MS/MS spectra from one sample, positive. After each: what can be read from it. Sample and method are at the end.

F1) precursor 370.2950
57.0703 25 C4H9+
71.0858 49 C5H11+
85.1012 33 C6H13+
89.0597 42
93.0698 11 C7H9+
121.0647 92 C8H9O+
133.0858 24
139.0754 11 C8H11O2+
165.0910 69 C10H13O2+
227.1277 100 C12H19O4+
Assignment: Ion C21H40NO4+, likely [M+NH4]+ of C21H36O4; structure open. Estimated probability 0.97. RT 471 s.
Chance of each structure for C21H36O4 [M+NH4]+: CCCCCCC(C)(C)c1ccc(OCCOCCOCCO)cc1: 0.29; none of these: 0.71

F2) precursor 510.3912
60.0812 4 C3H10N+
71.0857 1 C5H11+
86.0965 11 C5H12N+
104.1069 100 C5H14NO+
105.1101 2
124.9997 5 C2H6O4P+
184.0732 15 C5H15NO4P+
510.3912 14 C26H57NO6P+ (precursor)
Assignment: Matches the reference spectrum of LPC O-18:0: C26H56NO6P, ion [M+H]+. RT 471 s.

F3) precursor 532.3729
86.0965 26 C5H12N+
104.1069 100 C5H14NO+
105.1096 3
139.0631 3
146.9818 5 C2H5NaO4P+
367.8323 3
460.0627 4
473.3009 63 C23H47NaO6P+ (loss of C3H9N)
474.3032 7
532.3721 15 C26H56NNaO6P+ (precursor)
Assignment: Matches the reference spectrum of LPC O-18:0: C26H56NO6P, ion [M+Na]+. Branching and the place of the chain on the backbone are not determined. RT 472 s.

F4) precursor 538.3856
60.0812 3
86.0965 15 C5H12N+
104.1069 56 C5H14NO+
125.0001 5 C2H6O4P+
156.1466 1
184.0732 100 C5H15NO4P+
185.0759 2
457.2856 1
520.3751 6 C27H55NO6P+ (loss of H2O)
538.3846 11 C27H57NO7P+ (precursor)
Assignment: LPC 19:0, C27H56NO7P, [M+H]+; lysophosphatidylcholine by its class-specific fragments. Branching and the place of the chain on the backbone are not determined. RT 473 s.

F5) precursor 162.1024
120.0557 3 C6H6N3+ (loss of C3H6)
121.0760 7 C7H9N2+ (loss of C2H3N)
122.0712 4 C6H8N3+ (loss of C3H4)
122.0834 5 C7H10N2+•
123.0791 4 C6H9N3+•
134.0708 8 C7H8N3+ (loss of C2H4)
135.0661 4
135.0914 6 C8H11N2+ (loss of HCN)
145.0756 6 C9H9N2+ (loss of NH3)
162.1023 100 C9H12N3+ (precursor)
Assignment: Composition C9H12N3+; not identified further. Estimated probability 0.98. RT 478 s.

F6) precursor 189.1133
118.9491 4
120.9651 5
121.9729 7
147.0914 4 C9H11N2+ (loss of CH2N2)
148.0871 18 C8H10N3+ (loss of C2H3N)
160.0875 3 C9H10N3+ (loss of CH3N)
161.0705 3
172.0869 13 C10H10N3+ (loss of NH3)
179.0557 4
189.1141 100 C10H13N4+ (precursor)
Assignment: Composition C10H13N4+; not identified further. Estimated probability 0.92. RT 482 s.

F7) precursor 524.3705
60.0812 6 C3H10N+
86.0965 16 C5H12N+
104.1069 82 C5H14NO+
105.1102 2
124.9996 7 C2H6O4P+
184.0733 100 C5H15NO4P+
185.0773 3
341.3047 1
506.3609 5 C26H53NO6P+ (loss of H2O)
524.3709 13 C26H55NO7P+ (precursor)
Assignment: Level 3: LPC 18:0 | C26H54NO7P | [M+H]+. Branching and the place of the chain on the backbone are not determined. RT 483 s.

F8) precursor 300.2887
57.0704 5 C4H9+
62.0604 100 C2H8NO+
71.0858 3 C5H11+
81.0696 3 C6H9+
89.0598 6
95.0856 4 C7H11+
133.0860 3
282.2766 3
283.2622 14 C18H35O2+ (loss of NH3)
300.2893 10 C18H38NO2+ (precursor)
Assignment: C18H37NO2, seen as [M+H]+. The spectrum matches Palmitoylethanolamide, OCCNC(=O)CCCCCCCCCCCCCCC (MSI level 2). Lipid shorthand: NAE 16:0. Chain, branch and double-bond positions are not determined. RT 483 s.

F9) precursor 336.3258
67.0546 38 C5H7+
69.0701 52 C5H9+
81.0701 82 C6H9+
83.0856 58 C6H11+
95.0855 100 C7H11+
97.1012 39 C7H13+
109.1012 61 C8H13+
301.2889 34 C22H37+ (loss of H2O + NH3)
319.2986 53 C22H39O+ (loss of NH3)
336.3243 32 C22H42NO+ (precursor)
Assignment: Composition C22H42NO+; not identified further. Estimated probability 0.99. RT 487 s.

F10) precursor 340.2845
60.0449 23 C2H6NO+
69.0702 13 C5H9+
83.0856 11 C6H11+
95.0854 12 C7H11+
97.1010 15 C7H13+
109.1014 5 C8H13+
142.1591 10 C9H20N+
280.2636 9 C18H34NO+ (loss of C2H4O2)
298.2732 21 C18H36NO2+ (loss of C2H2O)
340.2847 100 C20H38NO3+ (precursor)
Assignment: Composition C20H38NO3+; not identified further. Estimated probability 1.00. RT 488 s.

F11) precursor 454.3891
60.0812 10 C3H10N+
71.0857 2
81.0701 3
85.0285 100 C4H5O2+
90.9769 3
91.9284 4
144.1023 4
149.0238 6
249.8034 2
454.3899 45 C27H52NO4+ (precursor)
Assignment: Composition C27H52NO4+; not identified further. Estimated probability 1.00. RT 488 s.

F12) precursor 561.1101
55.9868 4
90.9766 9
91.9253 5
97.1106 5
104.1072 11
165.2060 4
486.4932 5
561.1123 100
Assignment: Unknown. RT 490 s.

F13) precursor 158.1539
57.0703 11 C4H9+
64.9777 4
90.9767 16
102.0913 42 C5H12NO+ (loss of C4H8)
125.0025 7
128.9508 6
131.0605 7
132.0555 6
146.9611 4
158.1541 100 C9H20NO+ (precursor)
Assignment: Composition C9H20NO+; not identified further. Estimated probability 0.98. RT 493 s.

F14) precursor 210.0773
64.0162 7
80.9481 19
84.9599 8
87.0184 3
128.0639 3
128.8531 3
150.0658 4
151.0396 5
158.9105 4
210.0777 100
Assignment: Not annotated. RT 495 s.

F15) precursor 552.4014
60.0812 6 C3H10N+
86.0965 19 C5H12N+
104.1069 79 C5H14NO+
105.1106 2
124.9996 6 C2H6O4P+
184.0733 100 C5H15NO4P+
185.0768 3
534.3917 5 C28H57NO6P+ (loss of H2O)
552.4015 17 C28H59NO7P+ (precursor)
Assignment: Fragments are those of a lysophosphatidylcholine. Mass fits LPC 20:0, C28H58NO7P, as [M+H]+. Branching and the place of the chain on the backbone are not determined. RT 498 s.

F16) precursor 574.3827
86.0964 11 C5H12N+
104.1069 100 C5H14NO+
146.9821 15 C2H5NaO4P+
280.0592 3
358.6650 4
369.3376 4 C23H45O3+
415.9638 4
515.3096 28 C25H49NaO7P+ (loss of C3H9N)
516.3173 4
574.3858 4 C28H58NNaO7P+ (precursor)
Assignment: Ion C28H58NNaO7P+, likely [M+Na]+ of C28H58NO7P; structure open. Estimated probability 0.98. RT 499 s.

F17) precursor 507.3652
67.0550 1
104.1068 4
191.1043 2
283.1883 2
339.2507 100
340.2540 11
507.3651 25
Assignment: Not annotated. RT 501 s.

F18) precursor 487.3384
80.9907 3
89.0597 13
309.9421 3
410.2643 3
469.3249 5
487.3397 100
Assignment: Unassigned. RT 501 s.

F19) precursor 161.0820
113.9637 7
119.0603 3 C7H7N2+ (loss of CH2N2)
120.0557 8 C6H6N3+ (loss of C2H3N)
121.0628 3 C6H7N3+•
131.9738 2
132.9695 2
133.0758 5
134.0709 10 C7H8N3+ (loss of HCN)
144.0550 2 C8H6N3+ (loss of NH3)
161.0819 100 C8H9N4+ (precursor)
Assignment: Composition C8H9N4+; not identified further. Estimated probability 0.96. RT 502 s.

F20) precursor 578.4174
86.0965 21 C5H12N+
90.9643 5
104.1069 86 C5H14NO+
182.9808 5
184.0732 100 C5H15NO4P+
314.1629 5
331.7107 6
578.4183 21 C30H61NO7P+ (precursor)
Assignment: Level 3: LPC 22:1 | C30H60NO7P | [M+H]+. RT 504 s.

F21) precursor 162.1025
105.0333 3
120.0553 3 C6H6N3+ (loss of C3H6)
121.0755 5 C7H9N2+ (loss of C2H3N)
122.0710 7 C6H8N3+ (loss of C3H4)
122.0835 3 C7H10N2+•
134.0710 5 C7H8N3+ (loss of C2H4)
135.0661 5
135.0914 6 C8H11N2+ (loss of HCN)
147.0786 3 C8H9N3+•
162.1021 100 C9H12N3+ (precursor)
Assignment: Composition C9H12N3+; not identified further. Estimated probability 0.98. RT 510 s.

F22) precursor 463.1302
91.0574 26 C4H11S+
167.0555 24
223.0637 67
225.0430 53
227.0223 11
283.0298 8
285.0095 12
299.0610 100 C16H13NO3S+•
300.0615 14
355.0700 16
Assignment: Composition C23H22F3N2O3S+; not identified further. Estimated probability 0.99. RT 512 s.

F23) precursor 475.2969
57.0704 23 C4H9+
99.1153 4
157.9582 5
251.0465 80 C12H12O4P+
307.1089 72 C16H20O4P+
363.1719 100 C20H28O4P+
364.1772 8
370.8101 4
384.1122 5
419.2345 18 C24H36O4P+ (loss of C4H8)
Assignment: Ion C28H44O4P+, likely [M+H]+ of C28H43O4P; structure open. Estimated probability 0.97. RT 512 s.
Chance of each structure for C28H43O4P [M+H]+: bis(2,4-ditert-butylphenyl) hydrogen phosphate, CC(C)(C)c1ccc(OP(=O)(O)Oc2ccc(C(C)(C)C)cc2C(C)(C)C)c(C(C)(C)C)c1: 0.35; none of these: 0.65

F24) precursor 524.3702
60.0813 4
86.0965 17 C5H12N+
104.1069 75 C5H14NO+
105.1101 2
124.9998 7 C2H6O4P+
184.0733 100 C5H15NO4P+
185.0758 3
341.3055 1
506.3624 6 C26H53NO6P+ (loss of H2O)
524.3718 15 C26H55NO7P+ (precursor)
Assignment: Fragments are those of a lysophosphatidylcholine. Mass fits LPC 18:0, C26H54NO7P, as [M+H]+. RT 513 s.

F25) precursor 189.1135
66.9219 3
120.9656 3
121.9731 5
148.0871 15 C8H10N3+ (loss of C2H3N)
149.0236 4
162.1028 5 C9H12N3+ (loss of HCN)
164.9850 5
172.0873 19 C10H10N3+ (loss of NH3)
189.1141 100 C10H13N4+ (precursor)
Assignment: Composition C10H13N4+; not identified further. Estimated probability 1.00. RT 514 s.

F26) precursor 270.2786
51.0397 1
53.9121 2
57.0703 19 C4H9+
58.0772 1
71.0858 18 C5H11+
158.1542 22 C9H20NO+
166.0431 2
270.2788 100 C17H36NO+ (precursor)
Assignment: Ion C17H36NO+, likely [M+H]+ of C17H35NO; structure open. Estimated probability 0.97. RT 523 s.
Chance of each structure for C17H35NO [M+H]+: N,N-bis(2-ethylhexyl)formamide, CCCCC(CC)CN(C=O)CC(CC)CCCC: 0.28; N,N-dioctylformamide, CCCCCCCCN(C=O)CCCCCCCC: 0.06; N-octylnonanamide, CCCCCCCCNC(=O)CCCCCCCC: 0.04; none of these: 0.62

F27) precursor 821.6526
57.0703 6 C4H9+
85.1012 6 C6H13+
86.0965 86 C5H12N+
146.9819 58 C2H5NaO4P+
184.0730 100
560.4298 6
608.4140 7
638.5837 33 C41H77NNaO2+
762.5791 9 C43H82NNaO6P+ (loss of C3H9N)
800.2648 6
Assignment: Composition C46H91N2NaO6P+; not identified further. Estimated probability 0.94. RT 524 s.

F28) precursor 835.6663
71.0732 5
86.0965 100 C5H12N+
146.9818 93 C2H5NaO4P+
184.0732 51
652.6053 47
653.6011 8
776.5856 15
777.6056 5
784.2687 6
835.6735 5 C47H93N2NaO6P+ (precursor)
Assignment: Ion C47H93N2NaO6P+, likely [M+Na]+ of C47H93N2O6P; structure open. Class: Sphingolipids. Estimated probability 0.97. RT 528 s.

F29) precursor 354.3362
57.0703 49 C4H9+
67.0544 40 C5H7+
69.0702 84 C5H9+
71.0857 40 C5H11+
81.0700 68 C6H9+
83.0855 90 C6H11+
95.0855 84 C7H11+
97.1011 100 C7H13+
109.1010 50 C8H13+
111.1167 47 C8H15+
Assignment: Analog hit: FA 22:1 amide | [M+H]+ | delta +15.9949 | +O. Formula C22H43NO2, [M+H]+. The scaffold is a hypothesis. RT 531 s.

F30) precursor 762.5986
60.0811 2
86.0963 11 C5H12N+
95.9764 1
124.9998 3
178.2125 2
184.0732 100 C5H15NO4P+
185.0770 11
186.0785 3
198.0640 2
455.8768 2
Assignment: Level 3: PC 34:0 | C42H84NO8P | [M+H]+. RT 533 s.

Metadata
Source: Homo sapiens
Instrument: Q Exactive
Run details: dose: dilution factor 1; material: serum (NIST SRM 1950); extract: 80% ethanol; method: Kinetex 2.6 um C18
Project: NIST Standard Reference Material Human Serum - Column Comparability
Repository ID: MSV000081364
